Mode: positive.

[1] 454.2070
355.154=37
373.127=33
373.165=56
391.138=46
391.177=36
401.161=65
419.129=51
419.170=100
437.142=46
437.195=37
Likely formula C22H28O9 ([M+NH4]+, ion C22H32NO9+). Retention time: 5.1 min.
Peak formulas, by exact mass: 355.154 C21H23O5+ loss of CH9NO4; 373.165 C21H25O6+ loss of CH7NO3; 391.138 C20H23O8+ loss of C2H9NO; 419.170 C22H27O8+ loss of H2O + NH3

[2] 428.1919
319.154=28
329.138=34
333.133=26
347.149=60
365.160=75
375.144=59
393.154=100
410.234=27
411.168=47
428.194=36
Likely formula C20H26O9 ([M+NH4]+, ion C20H30NO9+). Retention time: 5.2 min.
Peak formulas, by exact mass: 319.154 C18H23O5+; 329.138 C19H21O5+ loss of CH9NO4; 333.133 C18H21O6+ loss of C2H9NO3; 347.149 C19H23O6+ loss of CH7NO3; 365.160 C19H25O7+ loss of CH5NO2; 375.144 C20H23O7+ loss of 2 H2O + NH3; 393.154 C20H25O8+ loss of H2O + NH3; 428.194 C20H30NO9+ precursor

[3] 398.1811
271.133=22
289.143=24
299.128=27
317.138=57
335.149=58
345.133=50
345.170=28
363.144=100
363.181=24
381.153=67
Composition C19H28NO8+; not identified further. Retention time: 5.1 min.
Peak formulas, by exact mass: 271.133 C17H19O3+; 289.143 C17H21O4+; 299.128 C18H19O4+ loss of CH9NO4; 317.138 C18H21O5+ loss of CH7NO3; 335.149 C18H23O6+ loss of CH5NO2; 345.133 C19H21O6+ loss of 2 H2O + NH3; 363.144 C19H23O7+ loss of H2O + NH3; 381.153 C19H25O8+ loss of NH3

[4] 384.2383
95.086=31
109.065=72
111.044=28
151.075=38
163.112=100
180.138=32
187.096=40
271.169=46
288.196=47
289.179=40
Best ion formula, uncertain: C20H34NO6+. Retention time: 5.3 min.
Peak formulas, by exact mass: 95.086 C7H11+; 109.065 C7H9O+; 111.044 C6H7O2+; 151.075 C9H11O2+; 163.112 C11H15O+; 180.138 C11H18NO+; 187.096 C9H15O4+; 271.169 C18H23O2+; 288.196 C18H26NO2+ loss of C2H8O4; 289.179 C18H25O3+ loss of C2H9NO3

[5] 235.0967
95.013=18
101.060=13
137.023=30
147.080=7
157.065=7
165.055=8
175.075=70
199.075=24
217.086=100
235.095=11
Composition C13H15O4+; not identified further. Retention time: 5.1 min.
Peak formulas, by exact mass: 95.013 C5H3O2+; 101.060 C5H9O2+; 137.023 C7H5O3+ loss of C6H10O; 147.080 C10H11O+ loss of C3H4O3; 157.065 C11H9O+ loss of C2H6O3; 165.055 C9H9O3+ loss of C4H6O; 175.075 C11H11O2+ loss of C2H4O2; 199.075 C13H11O2+ loss of 2 H2O; 217.086 C13H13O3+ loss of H2O; 235.095 C13H15O4+ precursor

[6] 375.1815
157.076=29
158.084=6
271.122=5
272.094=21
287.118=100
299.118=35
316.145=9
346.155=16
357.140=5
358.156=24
Composition C22H23N4O2+; not identified further. Retention time: 5.0 min.
Peak formulas, by exact mass: 157.076 C10H9N2+; 271.122 C19H15N2+; 272.094 C18H12N2O+•; 287.118 C19H15N2O+ loss of C3H8N2O; 299.118 C20H15N2O+ loss of C2H8N2O; 316.145 C20H18N3O+ loss of C2H5NO; 346.155 C21H20N3O2+ loss of CH3N; 358.156 C22H20N3O2+ loss of NH3

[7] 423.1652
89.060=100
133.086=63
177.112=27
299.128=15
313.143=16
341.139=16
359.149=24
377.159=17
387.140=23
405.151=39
Likely formula C21H26O9 ([M+H]+, ion C21H27O9+). Retention time: 5.2 min.
Peak formulas, by exact mass: 89.060 C4H9O2+; 133.086 C6H13O3+; 177.112 C8H17O4+; 299.128 C18H19O4+; 313.143 C19H21O4+; 341.139 C20H21O5+ loss of CH6O4; 359.149 C20H23O6+ loss of CH2O2 + H2O; 377.159 C20H25O7+ loss of CH2O2

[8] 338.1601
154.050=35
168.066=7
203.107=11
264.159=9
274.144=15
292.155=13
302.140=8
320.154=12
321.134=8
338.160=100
Composition C17H24NO6+; not identified further. Retention time: 5.0 min.
Peak formulas, by exact mass: 154.050 C7H8NO3+; 168.066 C8H10NO3+; 203.107 C13H15O2+; 264.159 C15H22NO3+ loss of C2H2O3; 274.144 C16H20NO3+ loss of CH2O2 + H2O; 292.155 C16H22NO4+ loss of CH2O2; 302.140 C17H20NO4+ loss of 2 H2O; 321.134 C17H21O6+ loss of NH3; 338.160 C17H24NO6+ precursor

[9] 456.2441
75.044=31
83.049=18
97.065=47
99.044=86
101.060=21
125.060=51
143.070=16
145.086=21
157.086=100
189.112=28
Likely formula C19H34O11 ([M+NH4]+, ion C19H38NO11+). Likely class: Organooxygen compounds. Retention time: 5.3 min.
Peak formulas, by exact mass: 75.044 C3H7O2+; 83.049 C5H7O+; 97.065 C6H9O+; 99.044 C5H7O2+; 101.060 C5H9O2+; 125.060 C7H9O2+; 143.070 C7H11O3+; 145.086 C7H13O3+; 157.086 C8H13O3+; 189.112 C9H17O4+

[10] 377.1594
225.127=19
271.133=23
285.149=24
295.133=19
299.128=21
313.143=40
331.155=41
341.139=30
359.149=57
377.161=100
Composition C20H25O7+; not identified further. Retention time: 5.3 min.
Peak formulas, by exact mass: 225.127 C16H17O+; 271.133 C17H19O3+; 285.149 C18H21O3+ loss of C2H4O4; 295.133 C19H19O3+ loss of CH6O4; 299.128 C18H19O4+ loss of C2H6O3; 313.143 C19H21O4+ loss of CH2O2 + H2O; 331.155 C19H23O5+ loss of CH2O2; 341.139 C20H21O5+ loss of 2 H2O; 359.149 C20H23O6+ loss of H2O; 377.161 C20H25O7+ precursor

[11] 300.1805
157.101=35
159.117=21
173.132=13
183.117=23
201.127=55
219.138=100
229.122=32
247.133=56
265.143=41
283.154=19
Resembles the [M+NH4]+ spectrum of 4,6-Dihydroxy-5a-methyl-3-methylene-2-oxododecahydronaphtho[1,2-b]furan-9-carbaldehyde (C=C1C(=O)OC2C1C(O)CC1(C)C(O)CCC(C=O)C21, m/z 298.1649); the precursor differs by +H2. Likely C15H22O5, observed as [M+NH4]+. The formula is firmer than the structure. Retention time: 5.3 min.
Peak formulas, by exact mass: 157.101 C12H13+; 159.117 C12H15+; 173.132 C13H17+; 183.117 C14H15+; 201.127 C14H17O+ loss of CH9NO4; 219.138 C14H19O2+ loss of CH7NO3; 229.122 C15H17O2+ loss of H9NO3; 247.133 C15H19O3+ loss of 2 H2O + NH3; 265.143 C15H21O4+ loss of H2O + NH3; 283.154 C15H23O5+ loss of NH3

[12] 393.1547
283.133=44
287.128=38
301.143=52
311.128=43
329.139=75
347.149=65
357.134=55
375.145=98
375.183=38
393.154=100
Composition C20H25O8+; not identified further. Retention time: 5.3 min.
Peak formulas, by exact mass: 283.133 C18H19O3+; 287.128 C17H19O4+; 301.143 C18H21O4+ loss of C2H4O4; 311.128 C19H19O4+ loss of CH6O4; 329.139 C19H21O5+ loss of CH2O2 + H2O; 347.149 C19H23O6+ loss of CH2O2; 357.134 C20H21O6+ loss of 2 H2O; 375.145 C20H23O7+ loss of H2O; 393.154 C20H25O8+ precursor

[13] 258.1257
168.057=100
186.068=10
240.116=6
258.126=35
Likely formula C13H20ClNO2 ([M+H]+, ion C13H21ClNO2+). Likely class: Benzene and substituted derivatives. Retention time: 4.9 min.
Peak formulas, by exact mass: 168.057 C9H11ClN+ loss of C4H10O2; 186.068 C9H13ClNO+ loss of C4H8O; 240.116 C13H19ClNO+ loss of H2O; 258.126 C13H21ClNO2+ precursor
Candidates for C13H20ClNO2 [M+H]+, with the chance of each: 15% CC(NC(C)(C)CO)C(O)c1ccc(Cl)cc1; 13% CC(NC(C)(C)CO)C(O)c1cccc(Cl)c1; 72% not listed

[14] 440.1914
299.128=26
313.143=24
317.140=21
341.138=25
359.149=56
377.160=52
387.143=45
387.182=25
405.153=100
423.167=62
Likely formula C21H26O9 ([M+NH4]+, ion C21H30NO9+). Retention time: 5.2 min.
Peak formulas, by exact mass: 299.128 C18H19O4+; 313.143 C19H21O4+; 341.138 C20H21O5+ loss of CH9NO4; 359.149 C20H23O6+ loss of CH7NO3; 377.160 C20H25O7+ loss of CH5NO2; 387.143 C21H23O7+ loss of 2 H2O + NH3; 405.153 C21H25O8+ loss of H2O + NH3

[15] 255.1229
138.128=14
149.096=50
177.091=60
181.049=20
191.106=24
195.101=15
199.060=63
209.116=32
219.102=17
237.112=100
Likely formula C13H18O5 ([M+H]+, ion C13H19O5+). Retention time: 5.1 min.
Peak formulas, by exact mass: 149.096 C10H13O+; 177.091 C11H13O2+ loss of C2H6O3; 181.049 C9H9O4+ loss of C4H10O; 191.106 C12H15O2+ loss of CH2O2 + H2O; 195.101 C11H15O3+ loss of C2H4O2; 199.060 C9H11O5+ loss of C4H8; 209.116 C12H17O3+ loss of CH2O2; 219.102 C13H15O3+ loss of 2 H2O; 237.112 C13H17O4+ loss of H2O

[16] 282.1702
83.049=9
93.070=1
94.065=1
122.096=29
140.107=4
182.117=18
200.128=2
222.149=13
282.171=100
Likely formula C15H23NO4 ([M+H]+, ion C15H24NO4+). Retention time: 5.1 min.
Peak formulas, by exact mass: 83.049 C5H7O+; 93.070 C7H9+; 94.065 C6H8N+; 122.096 C8H12N+; 140.107 C8H14NO+; 182.117 C10H16NO2+; 200.128 C10H18NO3+ loss of C5H6O; 222.149 C13H20NO2+ loss of C2H4O2; 282.171 C15H24NO4+ precursor

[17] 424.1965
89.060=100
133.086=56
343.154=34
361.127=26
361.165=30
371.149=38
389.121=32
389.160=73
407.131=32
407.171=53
Likely formula C21H26O8 ([M+NH4]+, ion C21H30NO8+). Retention time: 5.2 min.
Peak formulas, by exact mass: 89.060 C4H9O2+; 133.086 C6H13O3+; 343.154 C20H23O5+ loss of CH7NO3; 361.127 C19H21O7+ loss of C2H9NO; 361.165 C20H25O6+ loss of CH5NO2; 371.149 C21H23O6+ loss of 2 H2O + NH3; 389.160 C21H25O7+ loss of H2O + NH3; 407.171 C21H27O8+ loss of NH3

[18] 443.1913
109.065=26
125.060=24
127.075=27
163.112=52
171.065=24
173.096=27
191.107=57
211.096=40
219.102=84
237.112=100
Likely formula C21H30O10 ([M+H]+, ion C21H31O10+). Retention time: 5.4 min.
Peak formulas, by exact mass: 109.065 C7H9O+; 125.060 C7H9O2+; 127.075 C7H11O2+; 163.112 C11H15O+; 171.065 C8H11O4+; 173.096 C12H13O+; 191.107 C12H15O2+; 211.096 C11H15O4+; 219.102 C13H15O3+; 237.112 C13H17O4+

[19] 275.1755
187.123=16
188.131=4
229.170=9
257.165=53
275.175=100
Likely formula C16H22N2O2 ([M+H]+, ion C16H23N2O2+). Retention time: 5.2 min.
Peak formulas, by exact mass: 187.123 C12H15N2+ loss of C4H8O2; 229.170 C15H21N2+ loss of CH2O2; 257.165 C16H21N2O+ loss of H2O; 275.175 C16H23N2O2+ precursor
Candidates for C16H22N2O2 [M+H]+, with the chance of each: 30% CC(C)(Cc1nc2ccc(C(C)(C)C)cc2[nH]1)C(=O)O; 3% CC(C)c1ccc2c(c1)nc(CC(C)(C)C(=O)O)n2C; 67% not listed

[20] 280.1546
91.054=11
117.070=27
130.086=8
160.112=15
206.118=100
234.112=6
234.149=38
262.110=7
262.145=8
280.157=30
Composition C15H22NO4+; not identified further. Retention time: 5.2 min.
Peak formulas, by exact mass: 91.054 C7H7+; 117.070 C9H9+; 130.086 C6H12NO2+; 160.112 C11H14N+; 206.118 C12H16NO2+ loss of C3H6O2; 234.112 C13H16NO3+ loss of C2H6O; 234.149 C14H20NO2+ loss of CH2O2; 280.157 C15H22NO4+ precursor

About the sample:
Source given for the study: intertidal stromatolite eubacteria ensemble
Mass spectrometer: Q Exactive
Study design: Dissolved organic matter in water from an intertidal stromatolite barrage pool was profiled at ten flagged sites over two days. The data pair with extracts of stromatolite substrate cores from the same site. Site S9 is marine water.
Setting: stromatolite barrage pool
Extract: methanol (100%)
Method: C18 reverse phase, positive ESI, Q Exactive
Site: S1
Material: pool water (dissolved organic matter)
Dataset: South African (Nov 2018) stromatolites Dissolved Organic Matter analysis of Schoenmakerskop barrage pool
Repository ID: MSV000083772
